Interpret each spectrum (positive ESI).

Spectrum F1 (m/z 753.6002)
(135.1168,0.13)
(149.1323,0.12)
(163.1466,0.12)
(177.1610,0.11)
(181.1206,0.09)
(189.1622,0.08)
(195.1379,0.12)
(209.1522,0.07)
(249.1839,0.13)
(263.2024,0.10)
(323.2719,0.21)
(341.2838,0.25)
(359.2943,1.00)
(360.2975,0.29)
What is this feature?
Composition C48H81O6+; not identified further. Class: Steroids and steroid derivatives. RT 8.4 min.
Peak formulas, by exact mass: 135.1168 C10H15+ | 149.1323 C11H17+ | 195.1379 C12H19O2+ | 209.1522 C13H21O2+ | 249.1839 C16H25O2+ | 323.2719 C24H35+ | 341.2838 C24H37O+ | 359.2943 C24H39O2+

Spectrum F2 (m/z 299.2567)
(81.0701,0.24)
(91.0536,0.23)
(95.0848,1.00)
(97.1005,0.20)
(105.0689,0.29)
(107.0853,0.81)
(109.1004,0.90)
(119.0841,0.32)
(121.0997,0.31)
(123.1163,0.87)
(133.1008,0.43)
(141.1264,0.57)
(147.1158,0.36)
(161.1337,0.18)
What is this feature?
Composition C18H35O3+; not identified further. Class: Fatty Acyls. RT 9.4 min.
Peak formulas, by exact mass: 81.0701 C6H9+ | 91.0536 C7H7+ | 95.0848 C7H11+ | 97.1005 C7H13+ | 105.0689 C8H9+ | 107.0853 C8H11+ | 109.1004 C8H13+ | 123.1163 C9H15+ | 133.1008 C10H13+ | 141.1264 C9H17O+ | 147.1158 C11H15+

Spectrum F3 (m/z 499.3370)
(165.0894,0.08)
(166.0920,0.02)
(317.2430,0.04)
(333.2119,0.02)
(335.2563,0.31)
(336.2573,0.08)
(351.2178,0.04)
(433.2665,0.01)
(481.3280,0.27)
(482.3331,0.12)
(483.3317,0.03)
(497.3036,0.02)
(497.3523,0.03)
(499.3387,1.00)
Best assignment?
Ion C29H48NaO5+, likely [M+Na]+ of C29H48O5; structure open. Class: Prenol lipids. RT 9.1 min.
Peak formulas, by exact mass: 165.0894 C8H14NaO2+ | 317.2430 C19H34NaO2+ | 351.2178 C20H31O5+ | 481.3280 C29H46NaO4+ (loss of H2O) | 499.3387 C29H48NaO5+ precursor
Chance of each structure for C29H48O5 [M+Na]+: CC1=C(C)C(=O)C(CCC(C)(O)CCCC(C)CCCC(C)CCCC(C)C(=O)O)=C(C)C1=O (0.20) | Cc1c(C)c2c(c(C)c1O)CCC(C)(CCCC(C)CCCC(C)(O)CCCC(C)C(=O)O)O2 (in silico) (0.14) | something else (0.66)

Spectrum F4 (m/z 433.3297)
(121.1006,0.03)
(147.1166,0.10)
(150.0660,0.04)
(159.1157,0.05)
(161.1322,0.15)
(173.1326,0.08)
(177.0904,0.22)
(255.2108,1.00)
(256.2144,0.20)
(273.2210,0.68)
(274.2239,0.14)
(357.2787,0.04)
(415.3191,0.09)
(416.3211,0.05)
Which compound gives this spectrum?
Composition C27H45O4+; not identified further. RT 9.3 min.
Peak formulas, by exact mass: 147.1166 C11H15+ | 159.1157 C12H15+ | 161.1322 C12H17+ | 173.1326 C13H17+ | 177.0904 C11H13O2+ | 255.2108 C19H27+ | 273.2210 C19H29O+ | 415.3191 C27H43O3+ (loss of H2O)

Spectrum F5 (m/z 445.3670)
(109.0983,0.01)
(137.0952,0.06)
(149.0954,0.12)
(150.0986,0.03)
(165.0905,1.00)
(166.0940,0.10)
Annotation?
Ion C29H49O3+, likely [M+H]+ of C29H48O3; structure open. Class: Prenol lipids. RT 11.2 min.
Peak formulas, by exact mass: 137.0952 C9H13O+ | 149.0954 C10H13O+ | 165.0905 C10H13O2+
Chance of each structure for C29H48O3 [M+H]+: Cc1c(C)c2c(c(C)c1O)CCC(C)(CCCC(C)CCCC(C)CCCC(C)C=O)O2 (in silico) (0.09) | Cc1c(C)c2c(c(C)c1O)CCC(C)(CCCC(C)CCCC(C)CCCC1(C)CO1)O2 (in silico) (0.04) | Cc1c(C)c2c(c(C)c1O)CC(=O)C(C)(CCCC(C)CCCC(C)CCCC(C)C)O2 (0.03) | something else (0.84)

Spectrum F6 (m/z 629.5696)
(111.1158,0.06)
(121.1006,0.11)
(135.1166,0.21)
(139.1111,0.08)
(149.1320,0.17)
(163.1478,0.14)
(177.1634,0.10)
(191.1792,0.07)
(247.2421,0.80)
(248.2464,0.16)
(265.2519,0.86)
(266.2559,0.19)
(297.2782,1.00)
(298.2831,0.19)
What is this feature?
Composition C38H77O6+; not identified further. Class: Fatty Acyls. RT 11.2 min.
Peak formulas, by exact mass: 111.1158 C8H15+ | 121.1006 C9H13+ | 135.1166 C10H15+ | 139.1111 C9H15O+ | 149.1320 C11H17+ | 163.1478 C12H19+ | 177.1634 C13H21+ | 191.1792 C14H23+ | 247.2421 C18H31+ | 265.2519 C18H33O+ | 297.2782 C19H37O2+

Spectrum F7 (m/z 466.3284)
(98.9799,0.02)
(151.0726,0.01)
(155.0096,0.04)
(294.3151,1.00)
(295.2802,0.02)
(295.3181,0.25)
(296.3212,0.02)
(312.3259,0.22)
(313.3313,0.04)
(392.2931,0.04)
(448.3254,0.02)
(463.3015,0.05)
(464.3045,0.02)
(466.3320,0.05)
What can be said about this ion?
Ion C23H49NO6P+, likely [M+H]+ of C23H48NO6P; structure open. Class: Glycerophospholipids. RT 8.9 min.
Peak formulas, by exact mass: 294.3151 C20H40N+ | 312.3259 C20H42NO+ | 466.3320 C23H49NO6P+ precursor
Chance of each structure for C23H48NO6P [M+H]+: CCCCCCCCC=CCCCCCCCCNCCOP(=O)(O)OCC(O)CO (in silico) (0.09) | something else (0.91)

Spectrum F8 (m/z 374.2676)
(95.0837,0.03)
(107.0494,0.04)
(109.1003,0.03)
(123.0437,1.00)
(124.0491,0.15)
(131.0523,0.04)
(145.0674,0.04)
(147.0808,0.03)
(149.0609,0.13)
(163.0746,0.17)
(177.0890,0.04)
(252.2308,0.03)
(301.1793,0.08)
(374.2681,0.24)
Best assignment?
Composition C23H36NO3+; not identified further. RT 7.7 min.
Peak formulas, by exact mass: 107.0494 C7H7O+ | 123.0437 C7H7O2+ | 163.0746 C10H11O2+ | 301.1793 C19H25O3+ (loss of C4H11N) | 374.2681 C23H36NO3+ precursor

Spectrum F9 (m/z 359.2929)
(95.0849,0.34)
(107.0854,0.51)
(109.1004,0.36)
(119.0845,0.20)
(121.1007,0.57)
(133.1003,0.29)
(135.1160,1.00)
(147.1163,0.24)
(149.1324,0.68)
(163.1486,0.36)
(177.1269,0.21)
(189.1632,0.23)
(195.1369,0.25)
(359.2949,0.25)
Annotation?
Composition C24H39O2+; not identified further. RT 8.8 min.
Peak formulas, by exact mass: 95.0849 C7H11+ | 107.0854 C8H11+ | 109.1004 C8H13+ | 119.0845 C9H11+ | 121.1007 C9H13+ | 133.1003 C10H13+ | 135.1160 C10H15+ | 147.1163 C11H15+ | 149.1324 C11H17+ | 163.1486 C12H19+ | 177.1269 C12H17O+ | 189.1632 C14H21+ | 195.1369 C12H19O2+ | 359.2949 C24H39O2+ precursor

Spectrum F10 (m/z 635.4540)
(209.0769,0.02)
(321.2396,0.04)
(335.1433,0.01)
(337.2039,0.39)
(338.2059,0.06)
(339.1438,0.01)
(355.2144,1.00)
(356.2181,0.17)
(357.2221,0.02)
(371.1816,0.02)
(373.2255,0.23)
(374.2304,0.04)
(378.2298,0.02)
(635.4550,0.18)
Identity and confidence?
Not annotated. RT 9.4 min.

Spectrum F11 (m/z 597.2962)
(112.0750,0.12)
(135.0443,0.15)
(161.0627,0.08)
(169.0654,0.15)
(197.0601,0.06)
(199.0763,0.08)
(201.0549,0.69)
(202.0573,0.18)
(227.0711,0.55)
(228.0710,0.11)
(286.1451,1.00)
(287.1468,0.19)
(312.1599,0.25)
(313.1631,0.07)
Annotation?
Ion C36H41N2O6+, likely [M+H]+ of C36H40N2O6; structure open. Class: Benzodioxoles. RT 7.9 min.
Peak formulas, by exact mass: 112.0750 C6H10NO+ | 135.0443 C8H7O2+ | 169.0654 C12H9O+ | 197.0601 C13H9O2+ | 201.0549 C12H9O3+ | 227.0711 C14H11O3+ | 286.1451 C20H18N2+• | 312.1599 C19H22NO3+
Chance of each structure for C36H40N2O6 [M+H]+: O=C(C=CC1C(C=Cc2ccc3c(c2)OCO3)C(C=Cc2ccc3c(c2)OCO3)C1C(=O)N1CCCCC1)N1CCCCC1 (0.10) | O=C(C=CC1C(C=Cc2ccc3c(c2)OCO3)C(C=CC(=O)N2CCCCC2)C1c1ccc2c(c1)OCO2)N1CCCCC1 (in silico) (0.08) | Pipercyclobutanamide B, O=C(C=CC1C(C=CC=Cc2ccc3c(c2)OCO3)C(C(=O)N2CCCCC2)C1c1ccc2c(c1)OCO2)N1CCCCC1 (0.06) | something else (0.76)

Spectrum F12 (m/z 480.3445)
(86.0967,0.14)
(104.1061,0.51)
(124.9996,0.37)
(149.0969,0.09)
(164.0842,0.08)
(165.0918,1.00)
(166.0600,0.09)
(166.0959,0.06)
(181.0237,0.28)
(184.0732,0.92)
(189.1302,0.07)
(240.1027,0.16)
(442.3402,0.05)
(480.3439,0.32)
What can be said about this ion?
Ion C24H51NO6P+, likely [M+H]+ of C24H50NO6P; structure open. RT 7.8 min.
Peak formulas, by exact mass: 86.0967 C5H12N+ | 104.1061 C5H14NO+ | 124.9996 C2H6O4P+ | 149.0969 C10H13O+ | 184.0732 C5H15NO4P+ | 480.3439 C24H51NO6P+ precursor

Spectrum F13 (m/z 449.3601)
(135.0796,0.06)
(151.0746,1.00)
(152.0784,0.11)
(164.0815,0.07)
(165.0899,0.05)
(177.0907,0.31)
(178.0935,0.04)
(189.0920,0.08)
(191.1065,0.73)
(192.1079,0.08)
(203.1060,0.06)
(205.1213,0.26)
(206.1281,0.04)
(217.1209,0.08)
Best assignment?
Ion C28H49O4+, likely [M+H]+ of C28H48O4; structure open. Class: Prenol lipids. RT 10.2 min.
Peak formulas, by exact mass: 135.0796 C9H11O+ | 151.0746 C9H11O2+ | 165.0899 C10H13O2+ | 177.0907 C11H13O2+ | 191.1065 C12H15O2+ | 203.1060 C13H15O2+ | 205.1213 C13H17O2+ | 217.1209 C14H17O2+

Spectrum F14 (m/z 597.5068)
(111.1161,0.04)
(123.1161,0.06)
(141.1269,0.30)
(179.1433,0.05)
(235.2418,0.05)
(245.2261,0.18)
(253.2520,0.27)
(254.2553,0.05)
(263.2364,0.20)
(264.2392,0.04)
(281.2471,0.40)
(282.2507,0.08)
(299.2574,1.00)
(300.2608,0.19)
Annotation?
Composition C36H69O6+; not identified further. RT 9.4 min.
Peak formulas, by exact mass: 111.1161 C8H15+ | 123.1161 C9H15+ | 141.1269 C9H17O+ | 179.1433 C12H19O+ | 235.2418 C17H31+ | 245.2261 C18H29+ | 253.2520 C17H33O+ | 263.2364 C18H31O+ | 281.2471 C18H33O2+ | 299.2574 C18H35O3+

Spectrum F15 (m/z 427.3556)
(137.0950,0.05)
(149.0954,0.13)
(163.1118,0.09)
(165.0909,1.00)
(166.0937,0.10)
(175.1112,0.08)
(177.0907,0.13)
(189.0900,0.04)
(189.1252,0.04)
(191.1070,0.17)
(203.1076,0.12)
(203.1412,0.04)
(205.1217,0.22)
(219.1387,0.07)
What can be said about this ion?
Composition C29H47O2+; not identified further. Class: Prenol lipids. RT 11.7 min.
Peak formulas, by exact mass: 137.0950 C9H13O+ | 149.0954 C10H13O+ | 163.1118 C11H15O+ | 165.0909 C10H13O2+ | 175.1112 C12H15O+ | 177.0907 C11H13O2+ | 189.0900 C12H13O2+ | 191.1070 C12H15O2+ | 203.1076 C13H15O2+ | 205.1217 C13H17O2+ | 219.1387 C14H19O2+
Chance of each structure for C29H46O2 [M+H]+: CC(C)=CCCC(C)=CCCC(C)CCCC1(C)CCc2c(C)c(O)c(C)c(C)c2O1 (0.35) | something else (0.65)

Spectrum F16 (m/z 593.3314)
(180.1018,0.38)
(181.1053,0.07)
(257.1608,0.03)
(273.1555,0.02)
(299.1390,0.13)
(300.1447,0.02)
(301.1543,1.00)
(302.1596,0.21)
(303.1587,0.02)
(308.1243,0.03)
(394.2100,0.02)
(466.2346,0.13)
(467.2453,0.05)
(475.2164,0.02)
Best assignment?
Ion C33H45N4O6+, likely [M+H]+ of C33H44N4O6; structure open. RT 8.2 min.
Peak formulas, by exact mass: 180.1018 C10H14NO2+ | 299.1390 C17H19N2O3+ | 301.1543 C17H21N2O3+
Chance of each structure for C33H44N4O6 [M+H]+: Urobilinogen, CCC1=C(C)C(Cc2[nH]c(Cc3[nH]c(CC4NC(=O)C(C)=C4CC)c(C)c3CCC(=O)O)c(CCC(=O)O)c2C)NC1=O (0.30) | something else (0.70)

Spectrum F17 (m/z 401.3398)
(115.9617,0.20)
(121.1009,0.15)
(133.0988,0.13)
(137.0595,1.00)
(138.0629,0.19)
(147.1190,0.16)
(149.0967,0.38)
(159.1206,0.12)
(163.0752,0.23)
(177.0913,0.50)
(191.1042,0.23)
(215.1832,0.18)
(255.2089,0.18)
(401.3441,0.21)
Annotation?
Composition C27H45O2+; not identified further. RT 8.2 min.
Peak formulas, by exact mass: 121.1009 C9H13+ | 137.0595 C8H9O2+ | 149.0967 C10H13O+ | 163.0752 C10H11O2+ | 177.0913 C11H13O2+ | 255.2089 C19H27+ | 401.3441 C27H45O2+ precursor
Chance of each structure for C27H44O2 [M+H]+: CC(=CCCC(C)CCCC1(C)CCc2cc(O)cc(C)c2O1)CCCC(C)C (0.21) | CC(=CCCC1(C)CCc2cc(O)cc(C)c2O1)CCCC(C)CCCC(C)C (0.09) | Cc1cc(O)cc2c1OC(C)(C=CCC(C)CCCC(C)CCCC(C)C)CC2 (0.07) | CC(C)=CCCC(C)CCCC(C)CCCC1(C)CCc2cc(O)cc(C)c2O1 (0.03) | something else (0.60)

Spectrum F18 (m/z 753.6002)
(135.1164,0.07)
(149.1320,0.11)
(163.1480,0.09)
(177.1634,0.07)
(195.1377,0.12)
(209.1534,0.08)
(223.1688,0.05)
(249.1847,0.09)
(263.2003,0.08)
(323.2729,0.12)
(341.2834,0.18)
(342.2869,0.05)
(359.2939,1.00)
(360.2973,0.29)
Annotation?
Composition C48H81O6+; not identified further. Class: Steroids and steroid derivatives. RT 8.8 min.
Peak formulas, by exact mass: 135.1164 C10H15+ | 149.1320 C11H17+ | 163.1480 C12H19+ | 177.1634 C13H21+ | 195.1377 C12H19O2+ | 209.1534 C13H21O2+ | 223.1688 C14H23O2+ | 249.1847 C16H25O2+ | 263.2003 C17H27O2+ | 323.2729 C24H35+ | 341.2834 C24H37O+ | 359.2939 C24H39O2+

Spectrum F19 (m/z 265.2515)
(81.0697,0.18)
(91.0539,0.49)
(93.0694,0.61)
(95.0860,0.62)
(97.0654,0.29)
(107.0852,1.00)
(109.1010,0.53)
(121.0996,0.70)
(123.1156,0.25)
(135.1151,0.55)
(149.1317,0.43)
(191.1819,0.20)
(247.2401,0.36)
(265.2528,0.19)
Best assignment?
Composition C18H33O+; not identified further. RT 8.9 min.
Peak formulas, by exact mass: 81.0697 C6H9+ | 91.0539 C7H7+ | 93.0694 C7H9+ | 95.0860 C7H11+ | 97.0654 C6H9O+ | 107.0852 C8H11+ | 109.1010 C8H13+ | 149.1317 C11H17+ | 265.2528 C18H33O+ precursor

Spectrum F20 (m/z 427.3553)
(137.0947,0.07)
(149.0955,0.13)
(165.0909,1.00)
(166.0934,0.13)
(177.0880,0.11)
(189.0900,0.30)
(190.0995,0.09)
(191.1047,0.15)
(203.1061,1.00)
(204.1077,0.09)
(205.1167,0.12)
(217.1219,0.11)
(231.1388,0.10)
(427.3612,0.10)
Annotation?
Composition C29H47O2+; not identified further. Class: Prenol lipids. RT 10.5 min.
Peak formulas, by exact mass: 149.0955 C10H13O+ | 165.0909 C10H13O2+ | 189.0900 C12H13O2+ | 203.1061 C13H15O2+ | 217.1219 C14H17O2+ | 231.1388 C15H19O2+ | 427.3612 C29H47O2+ precursor
Chance of each structure: CC(C)=CCCC(C)=CCCC(C)CCCC1(C)CCc2c(C)c(O)c(C)c(C)c2O1 as [M+H]+ (0.21) | Cc1c(C)c2c(c(C)c1O)CC(=O)C(C)(CCCC(C)CCCC(C)CCCC(C)C)O2 as [M+H-H2O]+ (0.07) | something else (0.72)

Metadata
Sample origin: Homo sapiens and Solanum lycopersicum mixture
Mass spectrometer: maXis
Run details: serum percent: 0; material: mixture of human serum (NIST SRM 1950), human fecal extracts and tomato seedling extract; extract: 70/30 methanol/water, SPE Oasis HLB
Dataset: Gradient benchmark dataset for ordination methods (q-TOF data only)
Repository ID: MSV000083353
